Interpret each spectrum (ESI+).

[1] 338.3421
338.3422|100 (C22H44NO+ (precursor)) / 322.3204|8 / 321.3154|24 (C22H41O+ (loss of NH3)) / 304.3072|3 / 303.3031|10 (C22H39+ (loss of H2O + NH3)) / 296.2923|2 / 282.2816|4 / 268.2672|4 / 261.2621|2 / 254.2458|6 / 233.2265|2 / 226.2141|2 / 223.2072|3 / 207.2115|2 (C15H27+) / 195.1768|2 / 177.1647|2 (C13H21+) / 170.1518|2 / 167.1385|3 / 163.1465|3 / 149.1315|5 (C11H17+) / 142.1232|3 (C8H16NO+) / 135.1169|4 (C10H15+) / 128.1055|4 / 123.1175|3 (C9H15+) / 121.1023|3 / 114.0911|5 (C6H12NO+) / 111.1171|7 (C8H15+) / 109.1017|5 (C8H13+) / 107.0854|2 (C8H11+) / 100.0766|3 (C5H10NO+) / 97.1017|10 (C7H13+) / 97.0652|3 (C6H9O+) / 95.0866|9 / 86.0626|2 / 83.0865|10 (C6H11+) / 81.0690|4 (C6H9+)
Annotation: Ion C22H44NO+, likely [M+H]+ of C22H43NO; structure open. Likely class: Fatty Acyls. Estimated probability 0.96. Eluted at 7.4 min.

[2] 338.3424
338.3409|100 (C22H44NO+ (precursor)) / 321.3147|49 (C22H41O+ (loss of NH3)) / 304.3072|5 / 303.3066|7 / 280.3073|3 / 268.2635|4 (C17H34NO+ (loss of C5H10)) / 254.2440|7 / 240.2326|5 (C15H30NO+ (loss of C7H14)) / 226.2153|4 (C14H28NO+) / 212.2079|5 / 211.2198|3 / 198.1837|3 / 197.1343|4 / 184.1684|6 (C11H22NO+) / 170.1556|4 / 156.1371|4 (C9H18NO+) / 149.1295|8 / 142.1229|5 (C8H16NO+) / 139.1468|5 / 135.1168|6 (C10H15+) / 128.1074|8 (C7H14NO+) / 125.1338|9 / 125.0936|4 / 124.1141|3 / 123.1093|3 / 114.0909|15 (C6H12NO+) / 111.0801|8 (C7H11O+) / 107.0880|4 / 100.0750|7 (C5H10NO+) / 97.1009|18 (C7H13+) / 97.0643|4 (C6H9O+) / 95.0851|4 (C7H11+) / 86.0604|4 (C4H8NO+) / 83.0855|7 (C6H11+) / 81.0698|5 (C6H9+) / 79.0549|6 (C6H7+)
Annotation: Ion C22H44NO+, likely [M+H]+ of C22H43NO; structure open. Likely class: Fatty Acyls. Estimated probability 0.92. Eluted at 7.4 min.

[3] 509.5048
509.5022|81 (C32H65N2O2+ (precursor)) / 491.4961|5 (C32H63N2O+ (loss of H2O)) / 310.3094|7 (C20H40NO+) / 300.3082|10 / 299.3060|51 (C18H39N2O+) / 283.2821|12 / 282.2795|100 (C18H36NO+) / 281.2978|22 / 272.2775|9 / 271.2746|40 (C16H35N2O+) / 255.2524|18 / 254.2483|86 (C16H32NO+) / 253.2656|33
Annotation: Ion C32H65N2O2+, likely [M+H]+ of C32H64N2O2; structure open. Likely class: Fatty Acyls. Estimated probability 0.93. Eluted at 8.6 min.
Possible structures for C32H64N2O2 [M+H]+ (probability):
- N-[2-(tetradecanoylamino)ethyl]hexadecanamide, CCCCCCCCCCCCCCCC(=O)NCCNC(=O)CCCCCCCCCCCCC, p=50%
- not listed, p=50%

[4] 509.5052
509.5022|77 (C32H65N2O2+ (precursor)) / 507.3297|5 / 506.5206|9 / 490.0747|5 / 310.3120|23 (C20H40NO+) / 309.3257|19 (C20H41N2+) / 299.3062|53 (C18H39N2O+) / 299.2478|9 / 283.2798|21 / 283.1785|4 / 282.2794|74 (C18H36NO+) / 281.2942|38 (C18H37N2+) / 272.2780|8 / 271.2750|36 (C16H35N2O+) / 268.2503|5 / 256.2667|7 / 255.2557|20 / 254.2475|100 (C16H32NO+) / 253.2641|38 (C16H33N2+) / 243.2388|10 / 227.1997|5 (C14H27O2+) / 226.2165|14 (C14H28NO+) / 225.2308|5 / 225.1534|4 / 223.9827|4 / 197.1291|4 / 158.1118|5 / 131.0865|5
Annotation: Ion C32H65N2O2+, likely [M+H]+ of C32H64N2O2; structure open. Likely class: Fatty Acyls. Estimated probability 0.92. Eluted at 8.6 min.
Possible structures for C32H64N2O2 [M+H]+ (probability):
- N-[2-(tetradecanoylamino)ethyl]hexadecanamide, CCCCCCCCCCCCCCCC(=O)NCCNC(=O)CCCCCCCCCCCCC, p=50%
- not listed, p=50%

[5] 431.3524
431.3520|100 / 429.3456|4 / 429.2917|6 / 415.3522|3 / 413.3434|15 (C28H45O2+ (loss of H2O)) / 403.3657|6 / 396.3412|3 / 376.2942|3 / 277.1762|5 / 223.1311|6 / 217.1235|7 (C14H17O2+) / 207.1016|32 (C12H15O3+) / 205.1243|5 / 193.0860|10 (C11H13O3+) / 189.0921|9 (C12H13O2+) / 188.0826|6 / 181.0849|5 (C10H13O3+) / 179.1094|5 / 177.0897|5 (C11H13O2+) / 175.0720|4 / 167.0695|71 (C9H11O3+) / 166.0637|4 / 165.0902|17 (C10H13O2+) / 165.0606|9 / 164.0825|5 / 151.1486|3 (C11H19+) / 151.0789|19 / 146.0717|5 / 139.1438|5 / 137.0533|6 / 133.0634|6 / 123.1166|3 (C9H15+) / 108.0183|3 / 98.9842|21 / 95.0860|4 (C7H11+) / 81.0711|8
Annotation: The ion is C28H47O3+. Estimated probability 0.93. Eluted at 9.0 min.

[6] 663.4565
663.4556|100 (C42H64O4P+ (precursor)) / 609.4260|5 / 608.3898|27 / 607.3920|67 (C38H56O4P+ (loss of C4H8)) / 551.3315|29 (C34H48O4P+) / 496.2745|13 (C30H41O4P+•) / 496.2242|5 / 496.1299|3 / 495.2649|58 (C30H40O4P+) / 494.2109|3 / 441.1938|4 / 440.2069|20 / 440.1552|3 / 439.2053|62 (C26H32O4P+) / 401.1382|4 / 385.1482|3 / 384.1508|9 / 383.1423|39 (C22H24O4P+) / 370.3264|4 / 328.0846|5 / 327.1320|4 / 327.0781|39 / 311.2952|6 / 309.2862|4 / 307.1132|5 / 295.2322|3 / 264.2711|8 / 251.0469|26 / 181.1580|3 / 153.0907|3 / 153.0706|6 / 148.1201|3 / 147.1160|4 / 137.0989|6 / 98.9851|3 / 81.0744|3
Annotation: C42H63O4P, [M+H]+: Tris(2,4-di-tert-butylphenyl)phosphate or an isomer (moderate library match). c1(C(C)(C)C)ccc(OP(=O)(Oc2ccc(C(C)(C)C)cc2C(C)(C)C)Oc2ccc(C(C)(C)C)cc2C(C)(C)C)c(C(C)(C)C)c1. Class: Organic phosphoric acids and derivatives. Eluted at 9.2 min.

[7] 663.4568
663.4490|63 (C42H64O4P+ (precursor)) / 661.4395|7 / 660.6444|5 / 609.3990|6 / 608.3974|11 / 607.4493|4 / 607.3926|100 (C38H56O4P+ (loss of C4H8)) / 552.3407|8 / 551.3320|25 / 497.2647|5 / 496.2675|12 / 495.2656|54 (C30H40O4P+) / 469.6534|5 / 441.2076|5 / 440.2060|18 / 439.2030|61 (C26H32O4P+) / 438.9771|4 / 400.3098|4 / 384.1411|5 / 383.1420|25 (C22H24O4P+) / 380.3334|4 / 369.3464|4 / 363.1726|8 / 328.0899|6 / 327.0805|13 / 311.2991|24 / 307.1122|8 / 277.2110|5 / 269.2997|4 / 268.2961|7 / 252.0481|11 / 251.0469|7 / 215.0337|5 / 135.1173|5 / 131.0884|8 / 117.0712|7
Annotation: Level 3: C42H63O4P | [M+H]+ | Tris(2,4-di-tert-butylphenyl)phosphate or isomer | CC(C)(C)c1ccc(OP(=O)(Oc2ccc(C(C)(C)C)cc2C(C)(C)C)Oc2ccc(C(C)(C)C)cc2C(C)(C)C)c(C(C)(C)C)c1. (Organic phosphoric acids and derivatives). Eluted at 9.2 min.

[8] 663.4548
663.4537|100 (C42H64O4P+ (precursor)) / 609.3965|5 / 608.3947|32 / 607.3904|69 (C38H56O4P+ (loss of C4H8)) / 552.3323|7 / 551.3282|28 (C34H48O4P+) / 497.2768|3 / 496.2720|11 (C30H41O4P+•) / 495.2655|51 (C30H40O4P+) / 440.2075|19 / 439.2033|40 (C26H32O4P+) / 384.1414|5 / 383.1402|28 (C22H24O4P+) / 328.0770|4 / 327.0781|24 / 307.1114|4 / 252.0500|3 / 251.0475|13 / 147.1163|5
Annotation: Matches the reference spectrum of Tris(2,4-di-tert-butylphenyl)phosphate. Formula C42H63O4P, ion [M+H]+, structure CC(C)(C)c1ccc(OP(=O)(Oc2ccc(C(C)(C)C)cc2C(C)(C)C)Oc2ccc(C(C)(C)C)cc2C(C)(C)C)c(C(C)(C)C)c1. No standard was run, so an isomer is possible. Belongs to Organic acids and derivatives / Organic phosphoric acids and derivatives. Eluted at 9.2 min.

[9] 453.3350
453.3317|100 (C28H46NaO3+ (precursor)) / 451.3010|5 / 451.2747|6 / 451.1860|7 / 436.4137|6 / 411.3394|4 / 411.2690|6 / 283.2567|4 / 205.0461|5 / 196.0317|6 / 188.0368|6 / 187.0366|90 (C9H8NaO3+) / 153.1656|6 / 121.0924|4 / 98.9858|7
Annotation: The ion is C28H46NaO3+. Another ion of the same compound would help confirm this. Estimated probability 0.92. Eluted at 10.0 min.

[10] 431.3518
431.3509|97 (C28H47O3+ (precursor)) / 429.3641|8 / 429.2862|24 / 413.3410|9 (C28H45O2+ (loss of H2O)) / 404.3805|5 / 403.3605|7 / 389.3158|5 / 385.3450|5 (C27H45O+ (loss of CH2O2)) / 305.2109|9 (C19H29O3+) / 289.2217|6 / 275.1989|11 (C18H27O2+) / 259.2172|6 / 249.1470|8 (C15H21O3+) / 233.2298|6 / 231.1290|5 / 207.1349|5 / 207.1027|20 (C12H15O3+) / 195.0996|8 / 191.0718|8 / 189.0934|11 / 179.1139|5 / 179.0760|10 / 177.1164|5 / 176.0641|5 / 167.0693|100 (C9H11O3+) / 165.0912|13 (C10H13O2+) / 165.0583|16 / 151.0758|27 (C9H11O2+) / 146.0734|5 / 145.1027|7 / 137.0595|6 (C8H9O2+) / 98.9835|12 / 97.1021|8 (C7H13+) / 93.0727|7 / 92.0565|6 / 83.0864|5 (C6H11+)
Annotation: The ion is C28H47O3+. Estimated probability 0.97. Eluted at 10.0 min.

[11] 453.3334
453.3323|100 (C28H46NaO3+ (precursor)) / 451.2405|12 / 432.3253|12 / 399.1414|6 / 353.2272|10 / 215.0250|8 / 205.0510|5 / 195.1185|6 / 188.0392|7 / 187.7876|5 / 187.0362|83 (C9H8NaO3+) / 98.9863|5 / 80.9482|10
Annotation: The ion is C28H46NaO3+. Another ion of the same compound would help confirm this. Estimated probability 0.95. Eluted at 10.0 min.

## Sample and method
Species: Homo sapiens
Mass spectrometer: maXis
Material: feces (swab extract)
Method: RP C18 LC-MS/MS positive, maXis qTOF
Extract: 90% ethanol
Study: AMG 500 antibiotics 09222016
Tags: Fecal, American Gut, antibiotic
